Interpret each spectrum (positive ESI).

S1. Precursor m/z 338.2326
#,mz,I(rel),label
1,67.055,6,C5H7+
2,69.071,11,C5H9+
3,81.071,8,C6H9+
4,86.097,100,C5H12N+
5,91.055,8,C7H7+
6,93.070,11,C7H9+
7,98.976,10,
8,105.070,14,C8H9+
9,109.065,9,C7H9O+
10,119.086,6,C9H11+
11,133.101,16,C10H13+
12,146.118,29,C7H16NO2+
13,147.117,9,C11H15+
14,151.112,29,C10H15O+
15,274.975,15,
16,278.211,38,C17H28NO2+ (C2H4O2 lost)
17,292.984,9,
18,338.233,16,C19H32NO4+ (precursor)
Assignment: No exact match. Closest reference: JA-L-Ile, CCC=CCC1C(=O)CCC1CC(=O)NC(C(=O)O)C(C)CC ([M+H]+ 324.2169), shifted by +14.0157 (+CH2). Likely C19H31NO4, observed as [M+H]+. Probably one more CH2 (methylated form or homolog); the site is not known. The formula is firmer than the structure. CE 27.5.

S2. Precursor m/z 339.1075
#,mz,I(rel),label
1,91.055,8,C7H7+
2,119.049,22,C8H7O+
3,147.044,100,C9H7O2+
4,148.048,4,
Assignment: Level 2: 1,3,4-trihydroxy-5-[(E)-3-(4-hydroxyphenyl)prop-2-enoyl]oxycyclohexane-1-carboxylic acid | C16H18O8 | [M+H]+ | O=C(C=Cc1ccc(O)cc1)OC1CC(O)(C(=O)O)CC(O)C1O The isomer 4-P-Coumaroylquinic acid (O=C(C=Cc1ccc(O)cc1)OC1C(O)CC(O)(C(=O)O)CC1O) fits about as well. Class: Organic oxygen compounds > Organooxygen compounds. CE 27.5.

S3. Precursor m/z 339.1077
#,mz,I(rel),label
1,91.055,13,C7H7+
2,119.049,28,C8H7O+
3,147.044,100,C9H7O2+
4,148.048,4,
Assignment: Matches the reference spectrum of 1,3,4-trihydroxy-5-[(E)-3-(4-hydroxyphenyl)prop-2-enoyl]oxycyclohexane-1-carboxylic acid. Formula C16H18O8, ion [M+H]+, structure O=C(C=Cc1ccc(O)cc1)OC1CC(O)(C(=O)O)CC(O)C1O. Could also be 4-P-Coumaroylquinic acid (O=C(C=Cc1ccc(O)cc1)OC1C(O)CC(O)(C(=O)O)CC1O). Class: Organic oxygen compounds > Organooxygen compounds. CE 27.5.

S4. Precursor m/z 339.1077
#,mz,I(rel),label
1,69.034,6,C4H5O+
2,79.055,5,C6H7+
3,81.034,5,C5H5O+
4,85.029,4,
5,91.055,11,C7H7+
6,95.050,11,C6H7O+
7,97.029,4,
8,107.050,20,C7H7O+
9,109.029,11,C6H5O2+
10,119.049,23,C8H7O+
11,125.023,4,C6H5O3+
12,127.039,5,C6H7O3+
13,147.044,100,C9H7O2+
14,148.048,4,
15,149.060,8,C9H9O2+
16,151.039,14,C8H7O3+
17,177.055,10,C10H9O3+
18,195.065,4,
Assignment: Composition C16H19O8+; not identified further. CE 27.5.

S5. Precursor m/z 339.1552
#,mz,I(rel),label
1,85.029,13,C4H5O2+
2,91.055,9,C7H7+
3,119.049,20,C8H7O+
4,122.060,13,C7H8NO+
5,124.076,11,C7H10NO+
6,134.060,9,C8H8NO+
7,136.076,47,C8H10NO+
8,146.060,7,C9H8NO+
9,147.044,100,C9H7O2+
10,152.071,58,C8H10NO2+
11,164.071,67,C9H10NO2+
12,170.081,10,C8H12NO3+
13,178.086,17,C10H12NO2+
14,182.081,20,C9H12NO3+
15,196.097,5,C10H14NO3+
16,303.134,32,C16H19N2O4+ (2 H2O lost)
17,321.144,11,C16H21N2O5+ (H2O lost)
18,339.155,10,C16H23N2O6+ (precursor)
Assignment: Ion formula probably C16H23N2O6+. CE 27.5.

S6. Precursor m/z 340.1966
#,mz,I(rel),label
1,55.055,25,C4H7+
2,81.070,7,C6H9+
3,83.086,21,C6H11+
4,85.029,7,C4H5O2+
5,97.102,45,C7H13+
6,107.086,9,C8H11+
7,125.096,60,C8H13O+
8,137.060,50,C8H9O2+
9,143.107,100,C8H15O2+
10,161.117,11,C8H17O3+
11,175.076,6,C11H11O2+
12,187.075,16,C12H11O2+
13,217.086,9,
14,231.080,7,
15,263.106,8,
16,291.102,16,
17,311.128,7,
18,323.128,18,
Assignment: Ion C14H30NO8+, likely [M+NH4]+ of C14H26O8; structure open. Likely class: Fatty Acyls. CE 27.5.

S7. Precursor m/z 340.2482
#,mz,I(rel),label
1,62.061,60,
2,67.055,63,C5H7+
3,69.071,19,C5H9+
4,79.055,22,C6H7+
5,81.071,52,C6H9+
6,83.086,23,C6H11+
7,91.055,35,C7H7+
8,93.071,26,C7H9+
9,95.086,19,C7H11+
10,105.070,23,C8H9+
11,107.086,32,C8H11+
12,109.102,55,C8H13+
13,133.102,94,C10H13+
14,151.112,100,C10H15O+
15,169.122,34,C10H17O2+
16,227.067,20,
17,291.195,40,
18,317.195,30,
Assignment: Composition C19H34NO4+; not identified further. CE 27.5.

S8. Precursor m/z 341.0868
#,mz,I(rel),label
1,85.029,2,C4H5O2+
2,123.044,9,C7H7O2+
3,133.029,8,C8H5O2+
4,151.039,3,C8H7O3+
5,179.034,100,C9H7O4+
6,180.037,4,
Assignment: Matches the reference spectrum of Esculin. Formula C15H16O9, ion [M+H]+, structure c1(O)cc2oc(=O)ccc2cc1OC1OC(CO)C(O)C(O)C1O. The isomer Cichoriin (O=c1ccc2cc(O)c(OC3OC(CO)C(O)C(O)C3O)cc2o1) fits about as well. (Phenylpropanoids and polyketides / Coumarins and derivatives). CE 27.5.

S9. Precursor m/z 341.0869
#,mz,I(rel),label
1,69.034,2,C4H5O+
2,85.029,6,C4H5O2+
3,117.091,2,
4,123.044,9,C7H7O2+
5,133.029,8,C8H5O2+
6,151.039,4,C8H7O3+
7,179.034,100,C9H7O4+
8,180.037,3,
Assignment: [M+H]+, C15H16O9, O=c1ccc2cc(OC3OC(CO)C(O)C(O)C3O)c(O)cc2o1, Esculin [level 2] Ambiguous: Cichoriin (O=c1ccc2cc(O)c(OC3OC(CO)C(O)C(O)C3O)cc2o1) fits too. Class: Coumarins and derivatives. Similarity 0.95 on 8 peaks. CE 27.5.

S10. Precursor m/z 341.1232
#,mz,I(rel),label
1,57.034,17,C3H5O+
2,69.034,70,C4H5O+
3,81.034,22,C5H5O+
4,81.071,76,C6H9+
5,85.029,27,C4H5O2+
6,93.070,23,C7H9+
7,95.086,17,C7H11+
8,97.029,24,C5H5O2+
9,105.070,29,C8H9+
10,109.065,100,C7H9O+
11,123.081,18,C8H11O+
12,127.039,32,C6H7O3+
13,133.065,34,C9H9O+
14,137.060,32,C8H9O2+
15,151.075,81,C9H11O2+
16,161.060,26,C10H9O2+
17,179.070,65,C10H11O3+
18,197.081,61,C10H13O4+
Assignment: Composition C16H21O8+; not identified further. CE 27.5.

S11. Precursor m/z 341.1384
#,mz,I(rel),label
1,79.055,13,C6H7+
2,91.055,12,C7H7+
3,93.070,20,C7H9+
4,121.102,16,C9H13+
5,137.060,100,C8H9O2+
6,161.060,20,C10H9O2+
7,175.076,23,C11H11O2+
8,187.075,31,C12H11O2+
9,217.086,14,C13H13O3+
10,231.080,14,C17H11O+
11,248.083,12,C17H12O2+•
12,263.107,12,C18H15O2+ (C2H6O3 lost)
13,279.101,12,C18H15O3+ (C2H6O2 lost)
14,291.101,22,C19H15O3+ (CH6O2 lost)
15,309.112,17,C19H17O4+ (CH4O lost)
16,311.127,13,C19H19O4+ (CH2O lost)
17,323.127,21,
18,341.139,20,C20H21O5+ (precursor)
Assignment: Composition C20H21O5+; not identified further. CE 27.5.

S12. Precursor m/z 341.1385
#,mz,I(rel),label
1,137.060,100,C8H9O2+
2,174.068,9,
3,175.076,10,C11H11O2+
4,187.075,34,C12H11O2+
5,189.091,11,C12H13O2+
6,203.085,10,C16H11+
7,217.086,22,C13H13O3+
8,219.080,12,C16H11O+
9,231.080,13,C17H11O+
10,248.083,14,C17H12O2+•
11,263.107,15,C18H15O2+ (C2H6O3 lost)
12,270.088,11,C16H14O4+•
13,271.097,9,C16H15O4+ (C4H6O lost)
14,279.101,13,
15,291.101,33,C19H15O3+ (CH6O2 lost)
16,311.127,14,
17,323.128,37,C20H19O4+ (H2O lost)
18,341.138,27,C20H21O5+ (precursor)
Assignment: Composition C20H21O5+; not identified further. CE 27.5.

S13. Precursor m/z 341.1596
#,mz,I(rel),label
1,55.055,4,
2,67.055,4,
3,75.045,6,C3H7O2+
4,77.039,3,
5,79.055,39,C6H7+
6,91.055,15,C7H7+
7,93.070,97,C7H9+
8,95.050,8,C6H7O+
9,105.070,10,C8H9+
10,107.086,32,C8H11+
11,111.081,4,C7H11O+
12,121.101,100,C9H13+
13,122.105,4,
14,137.060,9,C8H9O2+
15,149.096,9,C10H13O+
16,167.107,20,C10H15O2+
17,179.034,4,
18,187.076,3,
Assignment: Composition C17H25O7+; not identified further. CE 27.5.

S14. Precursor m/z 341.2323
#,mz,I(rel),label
1,55.055,12,C4H7+
2,67.055,16,C5H7+
3,71.086,13,C5H11+
4,79.055,14,C6H7+
5,81.070,21,C6H9+
6,91.055,11,C7H7+
7,93.070,26,C7H9+
8,95.086,12,C7H11+
9,97.029,16,C5H5O2+
10,105.070,9,C8H9+
11,111.044,16,C6H7O2+
12,121.065,15,C8H9O+
13,121.101,14,C9H13+
14,131.086,16,C10H11+
15,149.096,17,C10H13O+
16,165.127,9,C11H17O+
17,181.122,100,C11H17O2+
18,305.211,12,
Assignment: Composition C19H33O5+; not identified further. CE 27.5.

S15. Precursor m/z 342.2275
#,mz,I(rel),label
1,55.055,28,C4H7+
2,67.055,22,C5H7+
3,79.055,26,C6H7+
4,81.071,37,C6H9+
5,83.050,26,C5H7O+
6,83.086,24,C6H11+
7,93.070,30,C7H9+
8,107.086,19,C8H11+
9,111.044,26,C6H7O2+
10,135.117,17,C10H15+
11,145.101,26,C11H13+
12,163.112,60,C11H15O+
13,181.123,25,C11H17O2+
14,191.106,31,
15,209.117,100,C12H17O3+
16,227.128,100,C12H19O4+
17,289.180,29,C18H25O3+ (2 H2O + NH3 lost)
18,307.190,44,C18H27O4+ (H2O + NH3 lost)
Assignment: Ion C18H32NO5+, likely [M+NH4]+ of C18H28O5; structure open. CE 27.5.

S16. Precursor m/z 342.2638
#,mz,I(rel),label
1,55.055,42,C4H7+
2,67.055,100,C5H7+
3,69.071,57,C5H9+
4,79.055,81,C6H7+
5,81.071,72,C6H9+
6,91.055,60,C7H7+
7,93.070,85,C7H9+
8,95.050,26,C6H7O+
9,95.086,44,C7H11+
10,105.070,50,C8H9+
11,107.086,66,C8H11+
12,109.101,55,C8H13+
13,119.086,37,C9H11+
14,121.101,42,C9H13+
15,125.096,25,C8H13O+
16,133.101,31,C10H13+
17,173.118,33,C9H17O3+
18,275.201,49,C18H27O2+ (CH9NO2 lost)
Assignment: Ion C19H36NO4+, likely [M+NH4]+ of C19H32O4; structure open. CE 27.5.

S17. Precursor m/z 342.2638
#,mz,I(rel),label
1,55.055,89,C4H7+
2,67.055,87,C5H7+
3,79.055,50,C6H7+
4,81.034,36,C5H5O+
5,81.071,75,C6H9+
6,83.050,100,C5H7O+
7,91.055,41,C7H7+
8,93.071,39,C7H9+
9,95.050,39,C6H7O+
10,97.066,66,C6H9O+
11,105.070,40,C8H9+
12,107.086,65,C8H11+
13,109.102,58,C8H13+
14,133.101,70,C10H13+
15,189.112,35,C9H17O4+
16,240.232,76,C15H30NO+
17,289.179,61,
18,307.190,36,
Assignment: Composition C19H36NO4+; not identified further. CE 27.5.

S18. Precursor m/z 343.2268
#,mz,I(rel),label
1,67.055,31,C5H7+
2,79.055,25,C6H7+
3,81.071,32,C6H9+
4,91.055,25,C7H7+
5,93.070,49,C7H9+
6,95.050,38,C6H7O+
7,95.086,57,C7H11+
8,105.070,58,C8H9+
9,107.086,46,C8H11+
10,119.086,23,C9H11+
11,123.081,19,C8H11O+
12,135.080,23,C9H11O+
13,145.101,61,C11H13+
14,151.075,38,C9H11O2+
15,163.112,45,C11H15O+
16,203.143,25,C14H19O+
17,221.154,25,C14H21O2+
18,343.227,100,C22H31O3+ (precursor)
Assignment: Composition C22H31O3+; not identified further. CE 27.5.

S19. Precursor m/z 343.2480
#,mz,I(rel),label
1,55.055,19,C4H7+
2,67.055,58,C5H7+
3,69.071,20,C5H9+
4,71.050,100,C4H7O+
5,79.055,30,C6H7+
6,81.071,54,C6H9+
7,91.055,27,C7H7+
8,93.070,37,C7H9+
9,95.086,42,C7H11+
10,105.070,27,C8H9+
11,107.086,23,C8H11+
12,119.086,23,C9H11+
13,133.101,22,C10H13+
14,159.117,17,C12H15+
15,195.138,20,C12H19O2+
16,227.164,36,C13H23O3+
17,275.200,41,C18H27O2+ (CH8O3 lost)
18,307.227,16,C19H31O3+ (2 H2O lost)
Assignment: Composition C19H35O5+; not identified further. CE 27.5.

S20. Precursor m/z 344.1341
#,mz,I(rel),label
1,61.029,2,
2,69.034,4,
3,85.029,16,C4H5O2+
4,91.055,4,
5,97.029,3,
6,119.049,17,C8H7O+
7,123.044,2,
8,127.039,3,
9,145.049,4,
10,147.044,100,C9H7O2+
11,148.047,3,
12,165.055,57,C9H9O3+
Assignment: Ion C15H22NO8+, likely [M+NH4]+ of C15H18O8; structure open. Likely class: Organooxygen compounds. CE 27.5.
Ranked candidates for C15H18O8 [M+NH4]+: O=C(O)C=Cc1ccc(OC2OC(CO)C(O)C(O)C2O)cc1 (0.30) | Coumaroyl Hexoside, O=C(C=Cc1ccc(O)cc1)OC1OC(CO)C(O)C(O)C1O (0.08) | O=C(O)C=Cc1ccccc1OC1OC(CO)C(O)C(O)C1O (0.05) | other (0.57)
